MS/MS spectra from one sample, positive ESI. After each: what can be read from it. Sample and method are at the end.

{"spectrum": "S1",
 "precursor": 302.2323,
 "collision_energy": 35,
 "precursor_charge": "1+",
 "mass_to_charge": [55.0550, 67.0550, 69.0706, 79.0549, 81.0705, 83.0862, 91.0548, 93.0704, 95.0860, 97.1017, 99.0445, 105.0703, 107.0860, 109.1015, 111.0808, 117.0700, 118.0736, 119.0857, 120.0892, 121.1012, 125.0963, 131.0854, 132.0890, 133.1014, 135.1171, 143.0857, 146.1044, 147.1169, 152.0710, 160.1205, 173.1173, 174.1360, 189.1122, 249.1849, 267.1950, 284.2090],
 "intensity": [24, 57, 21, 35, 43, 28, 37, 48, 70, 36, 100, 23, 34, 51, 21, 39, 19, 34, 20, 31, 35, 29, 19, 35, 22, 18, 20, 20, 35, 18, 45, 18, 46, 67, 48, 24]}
Tentative composition C16H32NO4+. It comes off at 1.7 min.
Peak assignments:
- 249.1849: C16H25O2+
- 189.1122: C9H17O4+
- 173.1173: C9H17O3+
- 152.0710: C8H10NO2+
- 147.1169: C11H15+
- 143.0857: C11H11+
- 135.1171: C10H15+
- 133.1014: C10H13+
- 131.0854: C10H11+
- 125.0963: C8H13O+
- 121.1012: C9H13+
- 119.0857: C9H11+
- 117.0700: C9H9+
- 111.0808: C7H11O+
- 109.1015: C8H13+
- 107.0860: C8H11+
- 105.0703: C8H9+
- 99.0445: C5H7O2+
- 97.1017: C7H13+
- 95.0860: C7H11+
- 93.0704: C7H9+
- 91.0548: C7H7+
- 83.0862: C6H11+
- 81.0705: C6H9+
- 79.0549: C6H7+
- 69.0706: C5H9+
- 67.0550: C5H7+
- 55.0550: C4H7+

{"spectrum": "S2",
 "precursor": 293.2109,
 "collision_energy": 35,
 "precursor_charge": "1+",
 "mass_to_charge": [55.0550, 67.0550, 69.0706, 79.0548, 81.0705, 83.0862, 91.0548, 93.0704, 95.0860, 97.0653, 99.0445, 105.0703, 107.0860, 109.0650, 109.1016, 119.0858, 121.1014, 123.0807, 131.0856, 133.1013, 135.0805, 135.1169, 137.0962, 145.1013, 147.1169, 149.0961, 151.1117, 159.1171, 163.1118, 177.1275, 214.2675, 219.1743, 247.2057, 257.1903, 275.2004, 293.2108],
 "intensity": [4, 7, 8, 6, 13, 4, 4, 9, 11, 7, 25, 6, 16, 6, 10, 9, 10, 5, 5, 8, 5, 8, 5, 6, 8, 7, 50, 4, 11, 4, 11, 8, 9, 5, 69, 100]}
Ion formula C18H29O3+; adduct and structure open. Class: Fatty Acyls. It comes off at 1.7 min.
Peak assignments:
- 293.2108: precursor
- 275.2004: C18H27O2+
- 257.1903: C18H25O+
- 247.2057: C17H27O+
- 219.1743: C15H23O+
- 177.1275: C12H17O+
- 163.1118: C11H15O+
- 159.1171: C12H15+
- 151.1117: C10H15O+
- 149.0961: C10H13O+
- 147.1169: C11H15+
- 145.1013: C11H13+
- 137.0962: C9H13O+
- 135.1169: C10H15+
- 135.0805: C9H11O+
- 133.1013: C10H13+
- 131.0856: C10H11+
- 123.0807: C8H11O+
- 121.1014: C9H13+
- 119.0858: C9H11+
- 109.1016: C8H13+
- 109.0650: C7H9O+
- 107.0860: C8H11+
- 105.0703: C8H9+
- 99.0445: C5H7O2+
- 97.0653: C6H9O+
- 95.0860: C7H11+
- 93.0704: C7H9+
- 91.0548: C7H7+
- 83.0862: C6H11+
- 81.0705: C6H9+
- 79.0548: C6H7+
- 69.0706: C5H9+
- 67.0550: C5H7+
- 55.0550: C4H7+

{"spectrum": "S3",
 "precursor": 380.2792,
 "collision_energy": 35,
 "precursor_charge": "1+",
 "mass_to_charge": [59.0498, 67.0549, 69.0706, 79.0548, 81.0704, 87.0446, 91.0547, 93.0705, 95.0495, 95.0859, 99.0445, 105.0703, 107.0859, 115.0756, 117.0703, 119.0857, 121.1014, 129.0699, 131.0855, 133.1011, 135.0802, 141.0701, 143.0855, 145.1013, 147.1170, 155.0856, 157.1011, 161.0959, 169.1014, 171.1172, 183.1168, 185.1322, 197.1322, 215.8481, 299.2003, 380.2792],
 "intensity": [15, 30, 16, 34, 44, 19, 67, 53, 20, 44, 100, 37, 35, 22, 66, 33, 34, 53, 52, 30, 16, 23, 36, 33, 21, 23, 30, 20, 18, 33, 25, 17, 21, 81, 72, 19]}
Ion formula C22H38NO4+; adduct and structure open. It comes off at 1.7 min.
Peak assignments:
- 380.2792: precursor
- 197.1322: C15H17+
- 185.1322: C14H17+
- 183.1168: C14H15+
- 171.1172: C13H15+
- 169.1014: C13H13+
- 161.0959: C11H13O+
- 157.1011: C12H13+
- 155.0856: C12H11+
- 147.1170: C11H15+
- 145.1013: C11H13+
- 143.0855: C11H11+
- 141.0701: C11H9+
- 135.0802: C9H11O+
- 133.1011: C10H13+
- 131.0855: C10H11+
- 129.0699: C10H9+
- 121.1014: C9H13+
- 119.0857: C9H11+
- 117.0703: C9H9+
- 115.0756: C6H11O2+
- 107.0859: C8H11+
- 105.0703: C8H9+
- 99.0445: C5H7O2+
- 95.0859: C7H11+
- 95.0495: C6H7O+
- 93.0705: C7H9+
- 91.0547: C7H7+
- 87.0446: C4H7O2+
- 81.0704: C6H9+
- 79.0548: C6H7+
- 69.0706: C5H9+
- 67.0549: C5H7+
- 59.0498: C3H7O+

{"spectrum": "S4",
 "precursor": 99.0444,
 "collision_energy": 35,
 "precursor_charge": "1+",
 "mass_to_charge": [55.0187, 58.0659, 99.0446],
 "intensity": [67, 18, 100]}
Ion formula C5H7O2+; adduct and structure open. Possibly formed in the source. It comes off at 1.7 min.
Peak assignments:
- 99.0446: precursor
- 55.0187: C3H3O+

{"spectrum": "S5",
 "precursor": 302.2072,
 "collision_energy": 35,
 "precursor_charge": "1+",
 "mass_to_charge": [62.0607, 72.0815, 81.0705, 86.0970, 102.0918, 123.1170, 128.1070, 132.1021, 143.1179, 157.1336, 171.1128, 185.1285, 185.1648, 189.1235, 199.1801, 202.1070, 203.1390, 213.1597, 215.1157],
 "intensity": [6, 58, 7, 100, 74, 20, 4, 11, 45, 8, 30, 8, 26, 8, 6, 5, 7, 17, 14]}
Ion C14H28N3O4+, likely [M+H]+ of C14H27N3O4; structure open. It comes off at 2.3 min.
Peak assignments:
- 213.1597: C11H21N2O2+
- 203.1390: C9H19N2O3+
- 199.1801: C11H23N2O+
- 189.1235: C8H17N2O3+
- 185.1648: C10H21N2O+
- 185.1285: C9H17N2O2+
- 171.1128: C8H15N2O2+
- 157.1336: C8H17N2O+
- 143.1179: C7H15N2O+
- 132.1021: C6H14NO2+
- 128.1070: C7H14NO+
- 123.1170: C9H15+
- 102.0918: C5H12NO+
- 86.0970: C5H12N+
- 81.0705: C6H9+
- 72.0815: C4H10N+
- 62.0607: C2H8NO+

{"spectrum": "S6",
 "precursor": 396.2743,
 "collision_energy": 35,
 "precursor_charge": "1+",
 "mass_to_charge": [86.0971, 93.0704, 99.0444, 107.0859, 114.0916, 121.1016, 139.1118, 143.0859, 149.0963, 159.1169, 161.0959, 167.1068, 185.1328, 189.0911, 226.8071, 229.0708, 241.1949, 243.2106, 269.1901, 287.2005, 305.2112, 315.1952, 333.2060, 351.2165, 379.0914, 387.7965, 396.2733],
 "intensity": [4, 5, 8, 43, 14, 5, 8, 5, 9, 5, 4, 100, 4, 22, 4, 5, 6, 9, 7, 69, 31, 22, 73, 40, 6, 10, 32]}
Ion formula C22H38NO5+; adduct and structure open. It comes off at 2.3 min.
Peak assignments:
- 396.2733: precursor
- 333.2060: C20H29O4+
- 305.2112: C19H29O3+
- 287.2005: C19H27O2+
- 269.1901: C19H25O+
- 243.2106: C18H27+
- 189.0911: C12H13O2+
- 185.1328: C14H17+
- 167.1068: C10H15O2+
- 161.0959: C11H13O+
- 159.1169: C12H15+
- 149.0963: C10H13O+
- 143.0859: C11H11+
- 139.1118: C9H15O+
- 121.1016: C9H13+
- 107.0859: C8H11+
- 99.0444: C5H7O2+
- 93.0704: C7H9+

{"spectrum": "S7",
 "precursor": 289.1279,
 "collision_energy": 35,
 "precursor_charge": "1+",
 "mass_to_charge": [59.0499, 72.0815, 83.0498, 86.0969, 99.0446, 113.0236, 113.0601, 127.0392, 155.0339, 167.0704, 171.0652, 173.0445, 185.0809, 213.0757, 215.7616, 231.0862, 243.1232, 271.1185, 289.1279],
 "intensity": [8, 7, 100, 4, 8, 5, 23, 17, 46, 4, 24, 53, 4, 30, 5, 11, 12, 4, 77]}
Ion C13H21O7+, likely [M+H]+ of C13H20O7; structure open. It comes off at 2.3 min.
Peak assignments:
- 289.1279: precursor
- 271.1185: C13H19O6+
- 243.1232: C12H19O5+
- 231.0862: C10H15O6+
- 213.0757: C10H13O5+
- 185.0809: C9H13O4+
- 173.0445: C7H9O5+
- 171.0652: C8H11O4+
- 167.0704: C9H11O3+
- 155.0339: C7H7O4+
- 127.0392: C6H7O3+
- 113.0601: C6H9O2+
- 113.0236: C5H5O3+
- 99.0446: C5H7O2+
- 83.0498: C5H7O+
- 59.0499: C3H7O+
Structure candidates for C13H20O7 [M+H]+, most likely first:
- 0.20 CC1(C)OCC(C2OC(=O)C3(CO)OC(C)(C)OC23)O1
- 0.08 CC1(C)OC2OC(COC=O)C3OC(C)(C)OC3C2O1
- 0.07 CC1(C)OCC(C2OC(=O)C(O)C3OC(C)(C)OC23)O1
- 0.65 other

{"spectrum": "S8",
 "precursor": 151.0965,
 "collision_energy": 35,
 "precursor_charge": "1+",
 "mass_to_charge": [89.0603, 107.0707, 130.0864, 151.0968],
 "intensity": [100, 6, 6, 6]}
Ion formula C6H15O4+; adduct and structure open. Class: Organooxygen compounds. It comes off at 2.4 min.
Peak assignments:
- 151.0968: precursor
- 107.0707: C4H11O3+
- 89.0603: C4H9O2+

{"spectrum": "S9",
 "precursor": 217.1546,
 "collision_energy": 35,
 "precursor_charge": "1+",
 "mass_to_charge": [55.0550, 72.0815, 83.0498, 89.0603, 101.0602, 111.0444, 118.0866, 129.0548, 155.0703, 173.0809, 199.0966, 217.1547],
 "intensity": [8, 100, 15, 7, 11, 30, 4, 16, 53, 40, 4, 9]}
Ion C10H21N2O3+, likely [M+H]+ of C10H20N2O3; structure open. Class: Carboxylic acids and derivatives. It comes off at 2.4 min.
Peak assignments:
- 217.1547: precursor
- 129.0548: C6H9O3+
- 118.0866: C5H12NO2+
- 111.0444: C6H7O2+
- 101.0602: C5H9O2+
- 89.0603: C4H9O2+
- 83.0498: C5H7O+
- 72.0815: C4H10N+
- 55.0550: C4H7+

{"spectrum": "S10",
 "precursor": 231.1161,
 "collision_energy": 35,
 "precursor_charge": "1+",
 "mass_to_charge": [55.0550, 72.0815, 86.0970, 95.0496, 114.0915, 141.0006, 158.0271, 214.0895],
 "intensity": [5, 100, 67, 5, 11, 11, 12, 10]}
Ion formula C10H19N2O2S+; adduct and structure open. It comes off at 2.5 min.
Peak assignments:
- 214.0895: C10H16NO2S+
- 158.0271: C6H8NO2S+
- 114.0915: C6H12NO+
- 95.0496: C6H7O+
- 86.0970: C5H12N+
- 72.0815: C4H10N+
- 55.0550: C4H7+

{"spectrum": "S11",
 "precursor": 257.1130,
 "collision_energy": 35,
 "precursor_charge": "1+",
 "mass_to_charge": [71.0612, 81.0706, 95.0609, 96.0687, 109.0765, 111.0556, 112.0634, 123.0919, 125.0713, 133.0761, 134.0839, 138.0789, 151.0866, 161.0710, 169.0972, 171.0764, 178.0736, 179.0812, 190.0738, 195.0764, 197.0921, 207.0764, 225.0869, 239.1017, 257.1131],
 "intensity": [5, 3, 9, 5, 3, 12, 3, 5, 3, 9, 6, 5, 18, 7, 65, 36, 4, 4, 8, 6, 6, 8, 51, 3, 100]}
Ion formula C11H17N2O5+; adduct and structure open. It comes off at 2.5 min.
Peak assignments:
- 257.1131: precursor
- 225.0869: C10H13N2O4+
- 207.0764: C10H11N2O3+
- 197.0921: C9H13N2O3+
- 195.0764: C9H11N2O3+
- 190.0738: C10H10N2O2+•
- 179.0812: C9H11N2O2+
- 171.0764: C7H11N2O3+
- 169.0972: C8H13N2O2+
- 161.0710: C9H9N2O+
- 151.0866: C8H11N2O+
- 133.0761: C8H9N2+
- 125.0713: C6H9N2O+
- 123.0919: C7H11N2+
- 111.0556: C5H7N2O+
- 109.0765: C6H9N2+
- 95.0609: C5H7N2+
- 81.0706: C6H9+
- 71.0612: C3H7N2+

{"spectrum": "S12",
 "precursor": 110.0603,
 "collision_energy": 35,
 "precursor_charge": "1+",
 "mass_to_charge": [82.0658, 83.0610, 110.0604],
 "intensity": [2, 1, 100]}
Ion formula C6H8NO+; adduct and structure open. It comes off at 2.5 min.
Peak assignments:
- 110.0604: precursor
- 82.0658: C5H8N+
Structure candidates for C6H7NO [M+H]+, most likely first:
- 0.13 Cn1cccc1C=O
- 0.87 other

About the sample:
Acquired on: Q Exactive
Study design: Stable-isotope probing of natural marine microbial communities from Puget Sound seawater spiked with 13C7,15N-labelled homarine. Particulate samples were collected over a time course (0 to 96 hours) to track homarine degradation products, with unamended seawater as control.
Method: HILIC positive mode DDA
Treatment: 13C7,15N-labelled homarine
Material: marine particulate matter on filter
Dose: 90 nM
Setting: Puget Sound seawater, 8 m depth, summer
Time: 24 hours
Latitude and longitude as deposited: 48.15 N, 123.01 W
Project: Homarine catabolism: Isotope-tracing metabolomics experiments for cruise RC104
